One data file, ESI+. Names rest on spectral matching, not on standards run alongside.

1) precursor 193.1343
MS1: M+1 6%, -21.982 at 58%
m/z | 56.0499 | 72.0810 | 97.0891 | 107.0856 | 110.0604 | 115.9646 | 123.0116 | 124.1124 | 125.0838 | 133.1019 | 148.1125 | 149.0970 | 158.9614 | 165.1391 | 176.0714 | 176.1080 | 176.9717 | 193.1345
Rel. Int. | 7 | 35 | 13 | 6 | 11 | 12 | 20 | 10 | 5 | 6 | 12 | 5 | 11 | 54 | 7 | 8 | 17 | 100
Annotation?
Assigned ions: 176.1080 C11H14NO+, 165.1391 C10H17N2+, 148.1125 C10H14N+, 124.1124 C8H14N+, 110.0604 C6H8NO+, 72.0810 C4H10N+. The ion is C11H17N2O+. (p = 0.94). Observed at 19.5 min. Energy setting: 40.

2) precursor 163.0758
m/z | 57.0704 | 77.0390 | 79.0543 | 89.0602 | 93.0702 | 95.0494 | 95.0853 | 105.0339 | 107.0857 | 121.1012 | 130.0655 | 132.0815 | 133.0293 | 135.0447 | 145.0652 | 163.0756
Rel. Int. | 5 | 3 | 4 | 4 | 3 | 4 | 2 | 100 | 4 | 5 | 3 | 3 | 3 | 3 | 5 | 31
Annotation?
Main product ions: 145.0652 C10H9O+, 105.0339 C7H5O+. The ion is C10H11O2+. (p = 1.00). Observed at 19.5 min. Energy setting: 40.
Chance of each structure for C10H10O2 [M+H]+: Allyl benzoate, C=CCOC(=O)c1ccccc1, p=0.20; Benzoylacetone, CC(=O)CC(=O)c1ccccc1, p=0.10; cyclopropyl benzoate, O=C(OC1CC1)c1ccccc1, p=0.06; other, p=0.64

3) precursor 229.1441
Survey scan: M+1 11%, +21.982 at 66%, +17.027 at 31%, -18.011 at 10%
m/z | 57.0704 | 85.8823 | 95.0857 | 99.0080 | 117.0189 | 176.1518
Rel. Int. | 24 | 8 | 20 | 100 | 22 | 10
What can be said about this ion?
Assigned ions: 117.0189 C4H5O4+, 99.0080 C4H3O3+, 95.0857 C7H11+, 57.0704 C4H9+. Likely formula C12H20O4 ([M+H]+, ion C12H21O4+). Likely class: Fatty Acyls. (p = 0.97). Observed at 19.5 min. Energy setting: 40.
Chance of each structure for C12H20O4 [M+H]+: bis(2-methylpropyl) (E)-but-2-enedioate, CC(C)COC(=O)C=CC(=O)OCC(C)C, p=0.30; Dibutyl maleate, CCCCOC(=O)C=CC(=O)OCCCC, p=0.29; bis(2-methylpropyl) 2-methylidenepropanedioate, C=C(C(=O)OCC(C)C)C(=O)OCC(C)C, p=0.05; other, p=0.36

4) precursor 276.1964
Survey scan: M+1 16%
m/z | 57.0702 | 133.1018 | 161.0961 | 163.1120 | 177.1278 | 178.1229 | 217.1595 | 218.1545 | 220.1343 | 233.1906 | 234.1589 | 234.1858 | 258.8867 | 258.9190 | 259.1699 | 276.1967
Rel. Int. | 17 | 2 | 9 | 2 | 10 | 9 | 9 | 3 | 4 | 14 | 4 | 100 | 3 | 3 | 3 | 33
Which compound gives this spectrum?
Fragment formulas: 234.1858 C15H24NO+, 233.1906 C16H25O+, 177.1278 C12H17O+, 57.0702 C4H9+. The ion is C17H26NO2+. (p = 0.93). Observed at 19.5 min. Energy setting: 40.

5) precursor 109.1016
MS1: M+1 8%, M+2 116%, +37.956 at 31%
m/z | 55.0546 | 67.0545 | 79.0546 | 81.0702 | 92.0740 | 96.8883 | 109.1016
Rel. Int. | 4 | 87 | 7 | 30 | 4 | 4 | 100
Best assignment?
Fragments: 81.0702 C6H9+, 79.0546 C6H7+, 67.0545 C5H7+, 55.0546 C4H7+. The ion is C8H13+. (p = 1.00). Observed at 19.5 min. Energy setting: 40.

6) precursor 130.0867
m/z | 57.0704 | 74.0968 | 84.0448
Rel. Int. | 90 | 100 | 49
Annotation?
Assigned ions: 84.0448 C4H6NO+, 74.0968 C4H12N+, 57.0704 C4H9+. Likely formula C6H11NO2 ([M+H]+, ion C6H12NO2+). (p = 0.95). Observed at 19.5 min. Energy setting: 40.
Chance of each structure for C6H11NO2 [M+H]+: Pipecolic acid, O=C(O)C1CCCCN1, p=0.38; N-(2-methylpropyl)-2-oxoacetamide, CC(C)CNC(=O)C=O, p=0.04; other, p=0.58

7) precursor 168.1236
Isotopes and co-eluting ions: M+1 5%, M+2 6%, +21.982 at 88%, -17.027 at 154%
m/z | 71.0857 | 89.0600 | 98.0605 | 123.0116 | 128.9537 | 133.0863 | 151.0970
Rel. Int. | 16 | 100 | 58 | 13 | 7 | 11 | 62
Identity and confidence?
Main product ions: 151.0970 C6H15O4+, 133.0863 C6H13O3+, 89.0600 C4H9O2+, 71.0857 C5H11+. The ion is C6H18NO4+. Likely class: Organooxygen compounds. (p = 1.00). Observed at 19.5 min. Energy setting: 40.

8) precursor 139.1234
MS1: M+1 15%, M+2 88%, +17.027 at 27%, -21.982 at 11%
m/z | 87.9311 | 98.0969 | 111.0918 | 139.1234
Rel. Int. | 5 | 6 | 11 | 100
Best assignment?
Peaks explained: 111.0918 C6H11N2+, 98.0969 C6H12N+. The ion is C8H15N2+. (p = 0.99). Observed at 19.5 min. Energy setting: 40.

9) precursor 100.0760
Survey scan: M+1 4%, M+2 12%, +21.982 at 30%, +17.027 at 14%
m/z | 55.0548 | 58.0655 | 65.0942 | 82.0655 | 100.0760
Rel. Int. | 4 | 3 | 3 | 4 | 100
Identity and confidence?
Main product ions: 82.0655 C5H8N+, 58.0655 C3H8N+, 55.0548 C4H7+. The ion is C5H10NO+. (p = 0.99). Observed at 19.5 min. Energy setting: 40.
Chance of each structure for C5H9NO [M+H]+: 1-amino-3-methylbut-3-en-2-one, C=C(C)C(=O)CN, p=0.27; Cyclopentan-1-one oxime, ON=C1CCCC1, p=0.06; 4-aminopent-3-en-2-one, CC(=O)C=C(C)N, p=0.04; 4-iminopentan-2-one, CC(=N)CC(C)=O, p=0.03; other, p=0.60

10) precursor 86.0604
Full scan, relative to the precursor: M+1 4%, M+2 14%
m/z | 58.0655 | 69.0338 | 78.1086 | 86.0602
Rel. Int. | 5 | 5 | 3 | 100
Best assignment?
Fragments: 69.0338 C4H5O+, 58.0655 C3H8N+. The ion is C4H8NO+. (p = 1.00). Observed at 19.5 min. Energy setting: 40.
Chance of each structure for C4H7NO [M+H]+: Methacrylamide, C=C(C)C(N)=O, p=0.30; 3-aminobut-3-en-2-one, C=C(N)C(C)=O, p=0.08; 2-aminobut-3-enal, C=CC(N)C=O, p=0.05; other, p=0.57

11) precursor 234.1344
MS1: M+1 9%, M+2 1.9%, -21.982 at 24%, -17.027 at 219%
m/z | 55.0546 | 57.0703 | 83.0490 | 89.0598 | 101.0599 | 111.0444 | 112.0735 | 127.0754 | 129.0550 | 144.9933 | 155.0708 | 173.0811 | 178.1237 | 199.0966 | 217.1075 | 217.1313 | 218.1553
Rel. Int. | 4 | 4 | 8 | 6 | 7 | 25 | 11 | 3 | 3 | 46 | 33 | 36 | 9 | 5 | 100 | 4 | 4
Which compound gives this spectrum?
Fragment formulas: 217.1075 C10H17O5+, 173.0811 C8H13O4+. The ion is C10H20NO5+. (p = 1.00). Observed at 19.5 min. Energy setting: 40.

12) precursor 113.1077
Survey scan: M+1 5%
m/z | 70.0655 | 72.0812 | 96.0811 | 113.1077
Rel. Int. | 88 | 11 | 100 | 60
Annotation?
Peaks explained: 96.0811 C6H10N+, 72.0812 C4H10N+, 70.0655 C4H8N+. Likely formula C6H12N2 ([M+H]+, ion C6H13N2+). (p = 0.95). Observed at 19.5 min. Energy setting: 40.

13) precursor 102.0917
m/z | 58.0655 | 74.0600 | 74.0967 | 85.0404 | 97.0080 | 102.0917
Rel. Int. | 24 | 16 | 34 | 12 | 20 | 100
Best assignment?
Peaks explained: 74.0967 C4H12N+, 58.0655 C3H8N+. The ion is C5H12NO+. (p = 1.00). Observed at 19.6 min. Energy setting: 40.

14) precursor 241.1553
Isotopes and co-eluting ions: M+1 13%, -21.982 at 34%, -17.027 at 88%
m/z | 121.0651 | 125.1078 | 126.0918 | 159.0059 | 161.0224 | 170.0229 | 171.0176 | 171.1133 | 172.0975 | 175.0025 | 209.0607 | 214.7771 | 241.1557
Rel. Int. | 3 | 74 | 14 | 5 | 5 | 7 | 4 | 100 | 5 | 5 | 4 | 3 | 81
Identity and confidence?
Assigned ions: 171.1133 C8H15N2O2+, 125.1078 C7H13N2+. The ion is C12H21N2O3+. Likely class: Carboxylic acids and derivatives. (p = 0.91). Observed at 19.6 min. Energy setting: 40.

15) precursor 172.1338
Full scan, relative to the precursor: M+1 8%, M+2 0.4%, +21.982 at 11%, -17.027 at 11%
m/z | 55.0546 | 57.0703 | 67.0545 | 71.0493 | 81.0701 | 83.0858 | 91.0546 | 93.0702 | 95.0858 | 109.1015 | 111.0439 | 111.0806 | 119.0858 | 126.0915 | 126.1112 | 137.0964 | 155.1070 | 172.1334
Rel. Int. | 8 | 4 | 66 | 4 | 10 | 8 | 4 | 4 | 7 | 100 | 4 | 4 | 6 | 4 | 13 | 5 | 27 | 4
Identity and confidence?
Peaks explained: 109.1015 C8H13+, 67.0545 C5H7+. The ion is C9H18NO2+. (p = 1.00). Observed at 19.6 min. Energy setting: 40.

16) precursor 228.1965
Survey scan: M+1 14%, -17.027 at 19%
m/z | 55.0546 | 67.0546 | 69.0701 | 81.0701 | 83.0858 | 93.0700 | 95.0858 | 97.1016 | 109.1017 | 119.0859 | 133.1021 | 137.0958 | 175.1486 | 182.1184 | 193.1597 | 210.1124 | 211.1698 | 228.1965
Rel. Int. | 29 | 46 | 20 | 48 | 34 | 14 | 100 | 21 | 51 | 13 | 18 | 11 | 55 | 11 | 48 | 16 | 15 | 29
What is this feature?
Assigned ions: 175.1486 C13H19+, 95.0858 C7H11+. The ion is C13H26NO2+. (p = 1.00). Observed at 19.6 min. Energy setting: 40.

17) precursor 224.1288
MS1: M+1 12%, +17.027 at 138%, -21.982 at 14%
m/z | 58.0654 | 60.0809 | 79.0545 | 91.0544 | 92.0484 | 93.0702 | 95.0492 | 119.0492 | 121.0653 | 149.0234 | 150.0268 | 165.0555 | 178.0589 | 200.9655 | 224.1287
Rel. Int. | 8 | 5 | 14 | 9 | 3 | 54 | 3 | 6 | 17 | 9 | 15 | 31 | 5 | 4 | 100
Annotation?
Peaks explained: 165.0555 C9H9O3+, 121.0653 C8H9O+, 93.0702 C7H9+, 79.0545 C6H7+. The ion is C12H18NO3+. (p = 1.00). Observed at 19.6 min. Energy setting: 40.

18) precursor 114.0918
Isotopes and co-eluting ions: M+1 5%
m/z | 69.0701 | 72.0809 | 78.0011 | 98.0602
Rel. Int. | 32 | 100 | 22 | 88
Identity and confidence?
Fragments: 98.0602 C5H8NO+, 72.0809 C4H10N+. The ion is C6H12NO+. (p = 0.96). Observed at 19.6 min. Energy setting: 40.
Chance of each structure: 1-(2,3-dimethylaziridin-1-yl)ethanone, CC(=O)N1C(C)C1C as [M+H]+, p=0.25; Norleucine, CCCCC(N)C(=O)O as [M+H-H2O]+, p=0.07; 1-(2,2-dimethylaziridin-1-yl)ethanone, CC(=O)N1CC1(C)C as [M+H]+, p=0.04; other, p=0.64

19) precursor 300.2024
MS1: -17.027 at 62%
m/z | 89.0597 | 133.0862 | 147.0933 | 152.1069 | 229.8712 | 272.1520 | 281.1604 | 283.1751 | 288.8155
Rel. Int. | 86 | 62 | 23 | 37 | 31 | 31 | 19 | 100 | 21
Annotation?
Assigned ions: 283.1751 C12H27O7+, 152.1069 C9H14NO+, 133.0862 C6H13O3+, 89.0597 C4H9O2+. The ion is C12H30NO7+. (p = 0.99). Observed at 19.6 min. Energy setting: 40.

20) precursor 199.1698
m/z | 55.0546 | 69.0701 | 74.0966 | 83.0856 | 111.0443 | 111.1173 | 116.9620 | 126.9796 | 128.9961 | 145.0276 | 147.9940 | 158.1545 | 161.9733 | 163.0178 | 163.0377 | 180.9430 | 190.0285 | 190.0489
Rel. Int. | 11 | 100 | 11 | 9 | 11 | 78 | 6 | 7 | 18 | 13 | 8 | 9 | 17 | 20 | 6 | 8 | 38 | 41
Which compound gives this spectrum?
Peaks explained: 111.1173 C8H15+, 83.0856 C6H11+, 69.0701 C5H9+, 55.0546 C4H7+. The ion is C12H23O2+. (p = 1.00). Observed at 19.6 min. Energy setting: 40.

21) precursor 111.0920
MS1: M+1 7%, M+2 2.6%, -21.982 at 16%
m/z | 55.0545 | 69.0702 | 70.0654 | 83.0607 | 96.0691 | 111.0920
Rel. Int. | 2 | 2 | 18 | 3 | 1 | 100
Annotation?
Fragments: 83.0607 C4H7N2+, 70.0654 C4H8N+, 69.0702 C5H9+. The ion is C6H11N2+. (p = 0.99). Observed at 19.6 min. Energy setting: 40.

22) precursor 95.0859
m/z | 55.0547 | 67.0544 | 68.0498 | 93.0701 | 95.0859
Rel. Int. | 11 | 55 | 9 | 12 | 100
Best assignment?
Main product ions: 67.0544 C5H7+, 55.0547 C4H7+. The ion is C7H11+. (p = 0.99). Observed at 19.6 min. Energy setting: 40.

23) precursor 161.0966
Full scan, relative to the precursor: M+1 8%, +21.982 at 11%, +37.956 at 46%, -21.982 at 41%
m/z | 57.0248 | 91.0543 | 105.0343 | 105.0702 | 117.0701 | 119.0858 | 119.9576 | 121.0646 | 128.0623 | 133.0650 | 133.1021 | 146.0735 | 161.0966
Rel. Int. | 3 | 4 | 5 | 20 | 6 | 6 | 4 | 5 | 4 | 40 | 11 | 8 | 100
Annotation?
Fragment formulas: 133.1021 C10H13+, 133.0650 C9H9O+, 105.0702 C8H9+. The ion is C11H13O+. Possibly formed in the source. (p = 1.00). Observed at 19.6 min. Energy setting: 40.

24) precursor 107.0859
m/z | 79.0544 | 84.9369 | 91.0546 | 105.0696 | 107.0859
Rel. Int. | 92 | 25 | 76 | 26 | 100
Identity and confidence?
Peaks explained: 91.0546 C7H7+, 79.0544 C6H7+. The ion is C8H11+. (p = 1.00). Observed at 19.6 min. Energy setting: 40.

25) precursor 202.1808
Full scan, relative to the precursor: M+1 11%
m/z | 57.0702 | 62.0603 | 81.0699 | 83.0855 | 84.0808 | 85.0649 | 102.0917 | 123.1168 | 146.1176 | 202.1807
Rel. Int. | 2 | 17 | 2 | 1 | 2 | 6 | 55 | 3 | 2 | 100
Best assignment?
Marker ions: 84.0808 tetrahydropyridinium (piperidine type). Putatively 4-Hydroxy-1-(2-hydroxyethyl)-2,2,6,6-tetramethylpiperidine (C11H23NO2, [M+H]+): CC1(C)CC(O)CC(C)(C)N1CCO. Observed at 19.6 min. Energy setting: 40.

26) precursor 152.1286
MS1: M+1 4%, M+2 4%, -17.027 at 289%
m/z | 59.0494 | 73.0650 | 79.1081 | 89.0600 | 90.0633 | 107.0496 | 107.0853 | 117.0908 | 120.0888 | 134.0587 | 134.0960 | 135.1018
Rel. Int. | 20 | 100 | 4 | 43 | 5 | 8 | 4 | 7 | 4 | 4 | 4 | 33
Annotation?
Peaks explained: 135.1018 C6H15O3+, 89.0600 C4H9O2+, 73.0650 C4H9O+. Likely formula C6H14O3 ([M+NH4]+, ion C6H18NO3+). Likely class: Organooxygen compounds. (p = 0.96). Observed at 19.6 min. Energy setting: 40.
Chance of each structure for C6H14O3 [M+NH4]+: 2-(2-Ethoxyethoxy)ethanol, CCOCCOCCO, p=0.60; other, p=0.40

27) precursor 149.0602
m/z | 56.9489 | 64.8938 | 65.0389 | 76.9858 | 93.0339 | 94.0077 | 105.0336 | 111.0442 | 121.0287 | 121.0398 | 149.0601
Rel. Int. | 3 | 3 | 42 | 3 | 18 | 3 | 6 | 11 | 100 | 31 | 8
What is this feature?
Fragment formulas: 121.0287 C7H5O2+, 111.0442 C6H7O2+, 105.0336 C7H5O+, 93.0339 C6H5O+, 65.0389 C5H5+. The ion is C9H9O2+. (p = 1.00). Observed at 19.7 min. Energy setting: 40.
Chance of each structure for C9H10O3 [M+H-H2O]+: Ethyl salicylate, CCOC(=O)c1ccccc1O, p=0.23; 2-Ethoxybenzoic acid, CCOc1ccccc1C(=O)O, p=0.03; other, p=0.74

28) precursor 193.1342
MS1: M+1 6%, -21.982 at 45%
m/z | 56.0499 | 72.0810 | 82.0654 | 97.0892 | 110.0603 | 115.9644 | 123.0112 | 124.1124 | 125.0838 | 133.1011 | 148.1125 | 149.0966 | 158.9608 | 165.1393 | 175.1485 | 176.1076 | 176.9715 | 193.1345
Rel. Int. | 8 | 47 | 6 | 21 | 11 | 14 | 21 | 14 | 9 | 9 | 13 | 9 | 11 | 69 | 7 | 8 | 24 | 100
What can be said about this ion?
The ion is C11H17N2O+. (p = 0.94). Observed at 19.7 min. Energy setting: 40.

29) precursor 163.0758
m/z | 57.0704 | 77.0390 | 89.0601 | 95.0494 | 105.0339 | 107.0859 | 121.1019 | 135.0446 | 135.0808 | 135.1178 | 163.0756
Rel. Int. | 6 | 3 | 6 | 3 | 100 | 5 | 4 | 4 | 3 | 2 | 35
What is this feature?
Fragment formulas: 107.0859 C8H11+, 105.0339 C7H5O+. The ion is C10H11O2+. (p = 1.00). Observed at 19.7 min. Energy setting: 40.
Chance of each structure for C10H10O2 [M+H]+: Allyl benzoate, C=CCOC(=O)c1ccccc1, p=0.20; Benzoylacetone, CC(=O)CC(=O)c1ccccc1, p=0.10; cyclopropyl benzoate, O=C(OC1CC1)c1ccccc1, p=0.06; other, p=0.64

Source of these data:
Instrument: Thermo Q Exactive HF-X Orbitrap
This injection: method: positive ion data-dependent MS/MS; run type: pooled QC; material: Blood (serum); chromatography: HILIC; SeQuant ZIC- pHILIC (150 x 2.1mm,5um)
Study: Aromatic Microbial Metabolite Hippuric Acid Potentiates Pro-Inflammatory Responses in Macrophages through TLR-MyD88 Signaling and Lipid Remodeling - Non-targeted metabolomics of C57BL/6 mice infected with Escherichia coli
